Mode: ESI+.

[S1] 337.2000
95.086:82[C7H11+] 97.029:270[C5H5O2+] 151.076:373[C9H11O2+] 157.101:74[C12H13+] 171.117:82[C13H15+] 175.112:90[C12H15O+] 185.133:81[C14H17+] 189.128:120[C13H17O+] 195.117:75 207.138:174[C13H19O2+] 213.128:191 217.123:84[C14H17O2+] 227.143:101[C16H19O+] 235.133:945[C14H19O3+] 241.123:120[C16H17O2+ (loss of C3H12O3)] 255.138:70[C17H19O2+ (loss of C2H10O3)] 259.133:80[C16H19O3+ (loss of C3H10O2)] 269.117:69 287.128:106 287.164:96[C18H23O3+ (loss of CH6O2)] 305.174:127[C18H25O4+ (loss of CH4O)] 337.201:999[C19H29O5+ (precursor)]
ID: Composition C19H29O5+; not identified further. (p = 0.99). Eluted at 7.8 min.

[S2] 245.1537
93.070:57[C7H9+] 95.086:46[C7H11+] 105.070:60[C8H9+] 107.086:61[C8H11+] 119.086:66[C9H11+] 131.086:88 143.086:165[C11H11+] 145.101:134 157.101:259[C12H13+ (loss of C4H8O2)] 159.117:106[C12H15+ (loss of C4H6O2)] 171.117:123[C13H15+ (loss of C3H6O2)] 173.133:53[C13H17+ (loss of C3H4O2)] 185.097:72[C13H13O+ (loss of C3H8O)] 185.133:286[C14H17+ (loss of C2H4O2)] 189.091:67[C12H13O2+ (loss of C4H8)] 199.148:302[C15H19+ (loss of CH2O2)] 203.107:60[C13H15O2+ (loss of C3H6)] 209.133:54[C16H17+ (loss of 2 H2O)] 213.128:115[C15H17O+ (loss of CH4O)] 217.159:112[C15H21O+ (loss of CO)] 227.143:267[C16H19O+ (loss of H2O)] 245.154:999[C16H21O2+ (precursor)]
ID: Composition C16H21O2+; not identified further. (p = 1.00). Eluted at 7.9 min.

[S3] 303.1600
81.070:285[C6H9+] 105.070:281[C8H9+] 131.086:233 143.086:329[C11H11+] 145.101:226 155.086:294[C12H11+] 157.101:340[C12H13+] 169.101:290[C13H13+] 183.117:843[C14H15+] 185.133:234[C14H17+] 197.133:752[C15H17+] 207.117:286[C16H15+ (loss of C2H8O4)] 211.112:445[C15H15O+ (loss of C3H8O3)] 215.143:294[C15H19O+ (loss of C3H4O3)] 225.128:999[C16H17O+ (loss of C2H6O3)] 229.122:440[C15H17O2+ (loss of C3H6O2)] 243.138:773[C16H19O2+ (loss of C2H4O2)] 253.122:674[C17H17O2+ (loss of CH6O2)] 257.154:310[C17H21O2+ (loss of CH2O2)] 271.133:632[C17H19O3+ (loss of CH4O)] 285.149:492[C18H21O3+ (loss of H2O)] 303.159:630[C18H23O4+ (precursor)]
ID: Composition C18H23O4+; not identified further. (p = 0.91). Eluted at 7.8 min.

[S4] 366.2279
81.070:35 95.086:54[C7H11+] 101.023:61[C4H5O3+] 101.060:124[C5H9O2+] 109.101:35 111.008:44[C5H3O3+] 119.034:40[C4H7O4+] 129.018:999[C5H5O4+] 143.034:566[C6H7O4+] 145.101:30 171.029:31 185.081:954[C9H13O4+] 217.107:292[C10H17O5+] 257.190:33 285.185:65[C19H25O2+ (loss of CH7NO3)] 303.195:60 313.179:32 331.190:38 349.202:231[C20H29O5+ (loss of NH3)]
ID: C20H32NO5+; most likely C20H28O5 as [M+NH4]+. No structure assigned. (p = 0.93). Eluted at 7.8 min.
Chance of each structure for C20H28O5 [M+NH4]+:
Gibberellin A53, C=C1CC23CC1(O)CCC2C1(C)CCCC(C)(C(=O)O)C1C3C(=O)O (17%)
C=C1CC23CC1CCC2C1(CO)CCCC(C)(C(=O)O)C1C3C(=O)O (9%)
Gibberellin A14, C=C1CC23CC1CCC2C1(C)CCC(O)C(C)(C(=O)O)C1C3C(=O)O (7%)
C=C1C(=O)OC23CCC4C(C)(C(=O)O)CCCC4(C)C2CCC1(O)C3 (5%)
CC12CC(O)C3C(CC1=O)(C2)C(=O)CC1C(C)(C(=O)O)CCCC13C (4%)
something else (58%)

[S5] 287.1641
115.075:380[C6H11O2+] 131.086:170 143.086:209[C11H11+] 145.101:171 157.101:310[C12H13+] 171.081:109[C12H11O+] 171.117:181[C13H15+] 173.096:121[C12H13O+] 183.117:155[C14H15+] 185.097:131[C13H13O+] 185.132:588[C14H17+] 195.117:404[C15H15+ (loss of C3H8O3)] 199.112:195[C14H15O+ (loss of C4H8O2)] 199.148:251[C15H19+ (loss of C3H4O3)] 209.133:367[C16H17+ (loss of C2H6O3)] 213.127:923[C15H17O+ (loss of C3H6O2)] 227.143:723[C16H19O+ (loss of C2H4O2)] 237.128:196[C17H17O+ (loss of CH6O2)] 255.138:547[C17H19O2+ (loss of CH4O)] 259.169:124[C17H23O2+ (loss of CO)] 269.153:193[C18H21O2+ (loss of H2O)] 287.164:999[C18H23O3+ (precursor)]
ID: Composition C18H23O3+; not identified further. (p = 1.00). Eluted at 7.9 min.

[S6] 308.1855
105.070:34[C8H9+] 145.101:38 169.101:34[C13H13+] 189.091:32[C12H13O2+] 199.148:33[C15H19+] 209.133:37 227.143:67[C16H19O+ (loss of CH7NO3)] 229.159:32[C16H21O+ (loss of CH5NO3)] 245.154:489[C16H21O2+ (loss of CH5NO2)] 255.138:155[C17H19O2+ (loss of 2 H2O + NH3)] 273.149:999[C17H21O3+ (loss of H2O + NH3)] 291.159:311[C17H23O4+ (loss of NH3)]
ID: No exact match. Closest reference: Psilostachyin B, C=C1C(=O)OC2C1CCC(C)=C1CCC(=O)OC12C ([M+NH4]+ 280.1543), shifted by +28.0313 (+C2H4). (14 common, 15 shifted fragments) That gives C17H22O4 ([M+NH4]+). Treat the relationship as a lead only. Eluted at 7.9 min.

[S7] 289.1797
93.070:428[C7H9+] 105.070:447[C8H9+] 119.086:383[C9H11+] 131.086:318 133.101:432[C10H13+] 143.086:317[C11H11+] 151.076:396[C9H11O2+] 155.086:330[C12H11+] 157.101:405[C12H13+] 161.096:354[C11H13O+] 169.101:479[C13H13+] 197.133:837[C15H17+ (loss of C3H8O3)] 208.105:328 211.148:650[C16H19+ (loss of C2H6O3)] 215.143:458[C15H19O+ (loss of C3H6O2)] 225.128:397[C16H17O+ (loss of C2H8O2)] 229.159:881[C16H21O+ (loss of C2H4O2)] 239.144:335[C17H19O+ (loss of CH6O2)] 243.138:430[C16H19O2+ (loss of C2H6O)] 257.154:642[C17H21O2+ (loss of CH4O)] 271.169:391[C18H23O2+ (loss of H2O)] 289.180:999[C18H25O3+ (precursor)]
ID: Composition C18H25O3+; not identified further. (p = 1.00). Eluted at 7.9 min.

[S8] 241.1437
107.086:55[C8H11+] 121.101:36 123.080:87[C8H11O+] 131.085:114 149.096:64[C10H13O+ (loss of C3H8O3)] 151.075:40 159.080:93[C11H11O+ (loss of C2H10O3)] 163.112:56[C11H15O+ (loss of C2H6O3)] 167.107:260[C10H15O2+ (loss of C3H6O2)] 177.091:134[C11H13O2+ (loss of C2H8O2)] 191.107:417[C12H15O2+ (loss of CH6O2)] 209.117:999[C12H17O3+ (loss of CH4O)] 241.142:64[C13H21O4+ (precursor)]
ID: C13H21O4+; most likely C13H20O4 as [M+H]+. No structure assigned. (p = 0.99). Eluted at 7.9 min.

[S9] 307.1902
95.086:257[C7H11+] 105.070:257[C8H9+] 107.086:237[C8H11+] 115.075:323[C6H11O2+] 133.101:250[C10H13+] 145.101:251 161.096:246[C11H13O+] 165.091:461[C10H13O2+] 169.101:424 173.096:248[C12H13O+] 187.112:260[C13H15O+] 197.133:441[C15H17+] 211.148:468[C16H19+ (loss of C2H8O4)] 215.107:258 215.143:333[C15H19O+ (loss of C3H8O3)] 229.159:423[C16H21O+ (loss of C2H6O3)] 239.143:283[C17H19O+ (loss of CH8O3)] 257.154:723[C17H21O2+ (loss of CH6O2)] 275.164:498[C17H23O3+ (loss of CH4O)] 289.180:999[C18H25O3+ (loss of H2O)] 290.147:250 307.190:728[C18H27O4+ (precursor)]
ID: Tentative composition C18H27O4+. (p = 0.80). Eluted at 7.9 min.

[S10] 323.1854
93.070:179[C7H9+] 95.086:169[C7H11+] 105.070:245[C8H9+] 107.086:172[C8H11+] 119.086:207[C9H11+] 131.086:196 143.086:213[C11H11+] 145.101:258 157.101:230[C12H13+] 159.117:164[C12H15+] 185.133:424[C14H17+] 199.148:745[C15H19+] 209.133:249[C16H17+] 217.159:482[C15H21O+] 227.143:727[C16H19O+ (loss of C2H8O4)] 229.159:340[C16H21O+ (loss of C2H6O4)] 245.154:837[C16H21O2+ (loss of C2H6O3)] 255.138:641[C17H19O2+ (loss of CH8O3)] 259.169:177[C17H23O2+ (loss of CH2O2 + H2O)] 273.148:999[C17H21O3+ (loss of CH6O2)] 291.159:241[C17H23O4+ (loss of CH4O)] 305.174:202[C18H25O4+ (loss of H2O)]
ID: Composition C18H27O5+; not identified further. (p = 1.00). Eluted at 7.8 min.

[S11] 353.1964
81.070:228[C6H9+] 105.070:195[C8H9+] 107.086:208[C8H11+] 119.086:225[C9H11+] 143.086:251[C11H11+] 145.101:229 157.101:411[C12H13+] 173.096:235[C12H13O+] 187.075:202[C12H11O2+] 193.086:683[C11H13O3+] 197.133:458 199.148:208[C15H19+] 201.091:573 209.133:179[C16H17+] 215.108:200 215.143:440[C15H19O+] 219.102:606[C13H15O3+] 225.128:306[C16H17O+] 243.138:808[C16H19O2+] 253.122:255[C17H17O2+] 261.149:999[C16H21O3+ (loss of C3H8O3)] 271.133:364[C17H19O3+ (loss of C2H10O3)]
ID: C19H29O6+; most likely C19H28O6 as [M+H]+. No structure assigned. (p = 0.95). Eluted at 7.9 min.

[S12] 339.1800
81.070:266[C6H9+] 119.086:246[C9H11+] 131.086:246 143.086:269[C11H11+] 155.086:285[C12H11+] 157.101:308[C12H13+] 169.101:262[C13H13+] 175.076:285[C11H11O2+] 183.117:798[C14H15+] 197.133:962[C15H17+] 201.128:295[C14H17O+] 207.117:239[C16H15+] 211.112:378[C15H15O+] 215.143:580[C15H19O+] 225.128:956[C16H17O+] 229.123:483[C15H17O2+] 243.138:999[C16H19O2+ (loss of C2H8O4)] 253.122:877[C17H17O2+ (loss of CH10O4)] 257.154:419[C17H21O2+ (loss of CH6O4)] 271.133:654[C17H19O3+ (loss of CH8O3)] 285.148:478[C18H21O3+ (loss of 3 H2O)] 303.159:317[C18H23O4+ (loss of 2 H2O)]
ID: C18H27O6+; most likely C18H26O6 as [M+H]+. No structure assigned. (p = 0.97). Eluted at 7.8 min.

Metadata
Source given for the study: environmental samples
Mass spectrometer: Q Exactive
Study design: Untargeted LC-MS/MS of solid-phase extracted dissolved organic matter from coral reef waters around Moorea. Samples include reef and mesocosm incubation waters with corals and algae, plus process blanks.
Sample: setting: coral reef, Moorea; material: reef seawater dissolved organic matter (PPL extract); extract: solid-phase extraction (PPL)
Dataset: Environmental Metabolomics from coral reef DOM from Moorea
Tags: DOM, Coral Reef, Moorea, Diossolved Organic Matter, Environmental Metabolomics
